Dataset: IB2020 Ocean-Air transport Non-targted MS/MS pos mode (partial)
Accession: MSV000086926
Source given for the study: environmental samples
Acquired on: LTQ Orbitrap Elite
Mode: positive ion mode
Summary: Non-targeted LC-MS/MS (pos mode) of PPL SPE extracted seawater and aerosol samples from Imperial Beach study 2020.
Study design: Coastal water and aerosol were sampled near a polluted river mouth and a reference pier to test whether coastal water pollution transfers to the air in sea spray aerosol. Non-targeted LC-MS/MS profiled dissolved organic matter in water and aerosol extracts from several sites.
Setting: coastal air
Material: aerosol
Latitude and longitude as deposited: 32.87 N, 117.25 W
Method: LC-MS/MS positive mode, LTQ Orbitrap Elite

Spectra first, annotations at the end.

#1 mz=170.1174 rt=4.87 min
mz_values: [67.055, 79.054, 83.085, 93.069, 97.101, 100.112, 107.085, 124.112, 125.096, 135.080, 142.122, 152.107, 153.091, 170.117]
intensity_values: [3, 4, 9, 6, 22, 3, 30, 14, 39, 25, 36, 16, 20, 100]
ann: ["C5H7+", "C6H7+ (C3H9NO2 lost)", "C6H11+ (C3H5NO2 lost)", "C7H9+ (C2H7NO2 lost)", "C7H13+ (C2H3NO2 lost)", "C6H14N+ (C3H2O2 lost)", "C8H11+ (CH5NO2 lost)", "C8H14N+ (CH2O2 lost)", "C8H13O+ (CH3NO lost)", "C9H11O+ (H2O + NH3 lost)", "C8H16NO+ (CO lost)", "C9H14NO+ (H2O lost)", "C9H13O2+ (NH3 lost)", "precursor"]
#2 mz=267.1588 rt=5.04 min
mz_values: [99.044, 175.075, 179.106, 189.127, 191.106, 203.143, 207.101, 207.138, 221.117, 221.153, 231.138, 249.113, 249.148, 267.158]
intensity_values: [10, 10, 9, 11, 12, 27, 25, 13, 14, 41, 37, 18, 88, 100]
ann: ["C5H7O2+", null, "C11H15O2+ (C4H8O2 lost)", "C13H17O+ (C2H6O3 lost)", "C12H15O2+ (C3H8O2 lost)", "C14H19O+ (CH2O2 + H2O lost)", "C12H15O3+ (C3H8O lost)", "C13H19O2+ (C2H4O2 lost)", "C13H17O3+ (C2H6O lost)", "C14H21O2+ (CH2O2 lost)", "C15H19O2+ (2 H2O lost)", null, "C15H21O3+ (H2O lost)", "precursor"]
#3 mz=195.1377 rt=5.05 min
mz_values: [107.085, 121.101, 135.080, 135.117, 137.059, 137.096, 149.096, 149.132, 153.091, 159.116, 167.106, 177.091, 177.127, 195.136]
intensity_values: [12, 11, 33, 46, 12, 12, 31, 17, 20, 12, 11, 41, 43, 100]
ann: ["C8H11+ (C4H8O2 lost)", "C9H13+ (C3H6O2 lost)", "C9H11O+ (C3H8O lost)", "C10H15+ (C2H4O2 lost)", "C8H9O2+ (C4H10 lost)", "C9H13O+ (C3H6O lost)", "C10H13O+ (C2H6O lost)", "C11H17+ (CH2O2 lost)", "C9H13O2+ (C3H6 lost)", "C12H15+ (2 H2O lost)", "C10H15O2+ (C2H4 lost)", null, "C12H17O+ (H2O lost)", "precursor"]
#4 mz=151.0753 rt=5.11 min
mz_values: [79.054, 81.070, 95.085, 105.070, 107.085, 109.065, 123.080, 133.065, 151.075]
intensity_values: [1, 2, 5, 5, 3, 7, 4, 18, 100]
ann: ["C6H7+ (C3H4O2 lost)", "C6H9+ (C3H2O2 lost)", "C7H11+ (C2O2 lost)", "C8H9+ (CH2O2 lost)", "C8H11+ (CO2 lost)", "C7H9O+ (C2H2O lost)", "C8H11O+ (CO lost)", "C9H9O+ (H2O lost)", "precursor"]
#5 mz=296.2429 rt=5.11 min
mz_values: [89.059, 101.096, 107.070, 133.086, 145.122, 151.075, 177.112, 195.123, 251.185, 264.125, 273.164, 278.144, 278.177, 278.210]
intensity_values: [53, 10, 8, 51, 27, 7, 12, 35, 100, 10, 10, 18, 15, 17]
ann: ["C4H9O2+", "C6H13O+", "C4H11O3+", "C6H13O3+", "C8H17O2+", null, null, "C8H19O5+", "C12H27O5+ (C2H7N lost)", null, null, null, null, null]
#6 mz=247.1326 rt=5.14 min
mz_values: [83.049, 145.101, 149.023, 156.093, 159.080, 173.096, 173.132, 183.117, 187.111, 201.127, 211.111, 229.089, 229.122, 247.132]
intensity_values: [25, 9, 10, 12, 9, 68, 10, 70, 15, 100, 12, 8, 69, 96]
ann: ["C5H7O+", "C11H13+", "C8H5O3+ (C7H14 lost)", "C12H12+•", "C11H11O+ (C4H8O2 lost)", "C12H13O+ (C3H6O2 lost)", "C13H17+ (C2H2O3 lost)", "C14H15+ (CH2O2 + H2O lost)", "C13H15O+ (C2H4O2 lost)", "C14H17O+ (CH2O2 lost)", "C15H15O+ (2 H2O lost)", null, "C15H17O2+ (H2O lost)", "precursor"]
#7 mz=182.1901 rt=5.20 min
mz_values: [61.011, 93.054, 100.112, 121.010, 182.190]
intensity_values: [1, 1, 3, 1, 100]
ann: [null, null, "C6H14N+ (C6H10 lost)", null, "precursor"]
#8 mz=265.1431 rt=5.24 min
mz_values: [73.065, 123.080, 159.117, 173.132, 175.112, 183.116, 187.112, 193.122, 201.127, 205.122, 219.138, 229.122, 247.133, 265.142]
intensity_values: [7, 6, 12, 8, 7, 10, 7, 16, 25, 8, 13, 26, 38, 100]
ann: ["C4H9O+", "C8H11O+", "C12H15+", "C13H17+ (C2H4O4 lost)", "C12H15O+ (C3H6O3 lost)", "C14H15+ (CH6O4 lost)", "C13H15O+ (C2H6O3 lost)", "C12H17O2+ (C3H4O2 lost)", "C14H17O+ (CH2O2 + H2O lost)", "C13H17O2+ (C2H4O2 lost)", "C14H19O2+ (CH2O2 lost)", "C15H17O2+ (2 H2O lost)", "C15H19O3+ (H2O lost)", "precursor"]
#9 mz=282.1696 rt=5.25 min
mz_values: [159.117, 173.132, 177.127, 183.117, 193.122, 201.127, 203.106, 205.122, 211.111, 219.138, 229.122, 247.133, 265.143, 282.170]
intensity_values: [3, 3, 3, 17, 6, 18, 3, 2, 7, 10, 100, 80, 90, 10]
ann: [null, null, null, "C14H15+ (CH9NO4 lost)", "C12H17O2+ (C3H7NO2 lost)", "C14H17O+ (CH7NO3 lost)", null, null, "C15H15O+ (H9NO3 lost)", "C14H19O2+ (CH5NO2 lost)", "C15H17O2+ (2 H2O + NH3 lost)", "C15H19O3+ (H2O + NH3 lost)", "C15H21O4+ (NH3 lost)", "precursor"]
#10 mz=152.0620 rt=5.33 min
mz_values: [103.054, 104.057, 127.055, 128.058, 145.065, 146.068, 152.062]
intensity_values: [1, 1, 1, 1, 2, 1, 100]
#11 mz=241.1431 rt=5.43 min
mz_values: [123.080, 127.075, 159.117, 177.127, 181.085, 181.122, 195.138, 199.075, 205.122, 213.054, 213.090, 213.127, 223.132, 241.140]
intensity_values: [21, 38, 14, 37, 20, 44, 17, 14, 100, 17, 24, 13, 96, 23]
ann: ["C8H11O+", "C7H11O2+", "C12H15+ (CH6O4 lost)", "C12H17O+ (CH2O2 + H2O lost)", "C10H13O3+ (C3H8O lost)", "C11H17O2+ (C2H4O2 lost)", "C12H19O2+ (CH2O2 lost)", null, "C13H17O2+ (2 H2O lost)", null, null, null, "C13H19O3+ (H2O lost)", "precursor"]
#12 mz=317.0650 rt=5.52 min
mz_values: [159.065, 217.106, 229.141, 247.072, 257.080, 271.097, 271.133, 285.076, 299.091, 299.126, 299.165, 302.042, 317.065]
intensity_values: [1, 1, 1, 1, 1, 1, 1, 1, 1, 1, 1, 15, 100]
ann: [null, null, null, null, null, null, null, null, null, null, null, "C15H10O7+•", "precursor"]
#13 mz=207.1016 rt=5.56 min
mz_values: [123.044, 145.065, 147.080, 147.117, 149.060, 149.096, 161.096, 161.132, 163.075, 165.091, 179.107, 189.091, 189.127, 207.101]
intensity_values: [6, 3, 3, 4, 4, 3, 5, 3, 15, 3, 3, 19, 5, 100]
ann: ["C7H7O2+ (C5H8O lost)", "C10H9O+ (C2H6O2 lost)", "C10H11O+ (C2H4O2 lost)", null, "C9H9O2+ (C3H6O lost)", "C10H13O+ (C2H2O2 lost)", "C11H13O+ (CH2O2 lost)", null, "C10H11O2+ (C2H4O lost)", "C10H13O2+ (C2H2O lost)", "C11H15O2+ (CO lost)", "C12H13O2+ (H2O lost)", null, "precursor"]
#14 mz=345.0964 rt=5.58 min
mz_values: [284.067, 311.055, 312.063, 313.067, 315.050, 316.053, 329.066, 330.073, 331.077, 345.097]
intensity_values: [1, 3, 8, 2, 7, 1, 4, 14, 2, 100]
ann: [null, "C17H11O6+ (CH6O lost)", "C17H12O6+•", null, "C16H11O7+ (C2H6 lost)", null, "C17H13O7+ (CH4 lost)", "C17H14O7+•", null, "precursor"]
#15 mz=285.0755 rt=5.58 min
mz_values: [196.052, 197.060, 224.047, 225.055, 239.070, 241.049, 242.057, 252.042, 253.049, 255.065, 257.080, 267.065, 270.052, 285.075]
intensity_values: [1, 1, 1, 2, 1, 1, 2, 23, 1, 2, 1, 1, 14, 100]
ann: [null, null, null, "C14H9O3+ (C2H4O2 lost)", "C15H11O3+ (CH2O2 lost)", "C14H9O4+ (C2H4O lost)", null, "C15H8O4+•", "C15H9O4+ (CH4O lost)", "C15H11O4+ (CH2O lost)", null, null, "C15H10O5+•", "precursor"]
#16 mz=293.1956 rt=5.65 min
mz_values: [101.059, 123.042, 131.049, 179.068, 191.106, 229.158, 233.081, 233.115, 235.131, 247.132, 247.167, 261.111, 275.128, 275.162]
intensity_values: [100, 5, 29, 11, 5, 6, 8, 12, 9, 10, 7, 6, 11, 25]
ann: ["C5H9O2+", null, "C9H7O+", null, "C12H15O2+", null, null, null, null, null, null, null, null, null]
#17 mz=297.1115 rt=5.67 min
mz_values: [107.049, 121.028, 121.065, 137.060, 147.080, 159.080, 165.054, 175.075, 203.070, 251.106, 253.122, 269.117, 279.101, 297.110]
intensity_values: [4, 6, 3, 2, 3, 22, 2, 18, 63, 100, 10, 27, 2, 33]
ann: [null, "C7H5O2+", null, null, null, "C11H11O+", null, "C11H11O2+", "C12H11O3+ (C6H6O lost)", "C17H15O2+ (CH2O2 lost)", "C17H17O2+ (CO2 lost)", "C17H17O3+ (CO lost)", null, "precursor"]
#18 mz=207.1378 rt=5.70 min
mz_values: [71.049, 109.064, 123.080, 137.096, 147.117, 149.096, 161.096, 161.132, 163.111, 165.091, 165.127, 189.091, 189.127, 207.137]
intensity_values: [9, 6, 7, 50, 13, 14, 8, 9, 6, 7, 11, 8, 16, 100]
ann: ["C4H7O+", "C7H9O+ (C6H10O lost)", "C8H11O+ (C5H8O lost)", "C9H13O+ (C4H6O lost)", "C11H15+ (C2H4O2 lost)", "C10H13O+ (C3H6O lost)", "C11H13O+ (C2H6O lost)", "C12H17+ (CH2O2 lost)", "C11H15O+ (C2H4O lost)", "C10H13O2+ (C3H6 lost)", "C11H17O+ (C2H2O lost)", null, "C13H17O+ (H2O lost)", "precursor"]
#19 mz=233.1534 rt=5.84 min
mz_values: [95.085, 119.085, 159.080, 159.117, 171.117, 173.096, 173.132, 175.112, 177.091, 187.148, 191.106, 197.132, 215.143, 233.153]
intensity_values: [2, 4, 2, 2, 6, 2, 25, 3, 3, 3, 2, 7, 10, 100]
ann: ["C7H11+", "C9H11+", "C11H11O+ (C4H10O lost)", "C12H15+ (C3H6O2 lost)", "C13H15+ (C2H6O2 lost)", "C12H13O+ (C3H8O lost)", "C13H17+ (C2H4O2 lost)", "C12H15O+ (C3H6O lost)", "C11H13O2+ (C4H8 lost)", "C14H19+ (CH2O2 lost)", "C12H15O2+ (C3H6 lost)", "C15H17+ (2 H2O lost)", "C15H19O+ (H2O lost)", "precursor"]
#20 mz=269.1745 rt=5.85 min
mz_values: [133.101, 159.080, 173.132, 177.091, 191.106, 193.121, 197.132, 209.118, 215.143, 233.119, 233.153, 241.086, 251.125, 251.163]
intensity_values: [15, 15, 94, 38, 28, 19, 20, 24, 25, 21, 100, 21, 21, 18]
ann: ["C10H13+", null, "C13H17+ (C2H8O4 lost)", null, "C12H15O2+ (C3H10O2 lost)", "C12H17O2+ (C3H8O2 lost)", "C15H17+ (H8O4 lost)", "C12H17O3+ (C3H8O lost)", "C15H19O+ (3 H2O lost)", null, "C15H21O2+ (2 H2O lost)", null, null, "C15H23O3+ (H2O lost)"]

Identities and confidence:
1 (170.1174): Ion formula C9H16NO2+; adduct and structure open. May be an in-source fragment.
2 (267.1588): Ion formula C15H23O4+; adduct and structure open.
3 (195.1377): Ion formula C12H19O2+; adduct and structure open.
4 (151.0753): Ion formula C9H11O2+; adduct and structure open.
5 (296.2429): Likely formula C14H30O5 ([M+NH4]+, ion C14H34NO5+).
Ranked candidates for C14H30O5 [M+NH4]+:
  0.36 1-[2-[2-[2-(2-ethoxyethoxy)ethoxy]ethoxy]ethoxy]butane, CCCCOCCOCCOCCOCCOCC
  0.64 none of these
6 (247.1326): Ion formula C15H19O3+; adduct and structure open. Class: Prenol lipids. Confidence 1.00.
7 (182.1901): Ion formula C12H24N+; adduct and structure open.
8 (265.1431): Ion formula C15H21O4+; adduct and structure open. Confidence 1.00.
9 (282.1696): Likely formula C15H20O4 ([M+NH4]+, ion C15H24NO4+).
10 (152.0620): No confident match or formula.
11 (241.1431): Likely formula C13H20O4 ([M+H]+, ion C13H21O4+).
12 (317.0650): Ion formula C16H13O7+; adduct and structure open.
13 (207.1016): Ion formula C12H15O3+; adduct and structure open.
14 (345.0964): santin, COc1ccc(-c2oc3cc(O)c(OC)c(O)c3c(=O)c2OC)cc1 or a close isomer (C18H16O7, [M+H]+).
Ranked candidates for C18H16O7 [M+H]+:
  0.43 santin, COc1ccc(-c2oc3cc(O)c(OC)c(O)c3c(=O)c2OC)cc1
  0.57 none of these
15 (285.0755): Likely formula C16H12O5 ([M+H]+, ion C16H13O5+). Confidence 0.94.
16 (293.1956): Ion formula C14H29O6+; adduct and structure open.
17 (297.1115): Ion formula C18H17O4+; adduct and structure open. Confidence 1.00.
18 (207.1378): Ion formula C13H19O2+; adduct and structure open.
19 (233.1534): Ion formula C15H21O2+; adduct and structure open.
20 (269.1745): Likely formula C15H24O4 ([M+H]+, ion C15H25O4+). Confidence 0.90.
